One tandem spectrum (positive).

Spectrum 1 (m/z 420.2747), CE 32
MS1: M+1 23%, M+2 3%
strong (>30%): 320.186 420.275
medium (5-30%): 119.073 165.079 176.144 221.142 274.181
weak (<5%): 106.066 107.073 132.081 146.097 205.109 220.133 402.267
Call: Ion formula probably C24H38NO5+. RT 651 s.
Fragment ions: 106.066 C7H8N+; 119.073 C8H9N+•; 132.081 C9H10N+; 146.097 C10H12N+; 165.079 C9H11NO2+•; 176.144 C12H18N+; 205.109 C12H15NO2+•; 220.133 C13H18NO2+; 221.142 C13H19NO2+•; 274.181 C17H24NO2+; 320.186 C18H26NO4+; 420.275 C24H38NO5+ (precursor)

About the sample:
Species: Homo sapiens
MS platform: Thermo Q Exactive HF-X Orbitrap
Study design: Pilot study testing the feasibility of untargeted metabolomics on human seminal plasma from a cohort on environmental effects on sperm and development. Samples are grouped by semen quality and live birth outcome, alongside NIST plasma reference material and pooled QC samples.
Sample: clinical group: low semen quality; birth outcome: Live birth; material: seminal plasma; chromatography: Reversed phase; Acquity UPLC HSS T3 C18 (100 x 2.1mm, 1.8um)
Dataset: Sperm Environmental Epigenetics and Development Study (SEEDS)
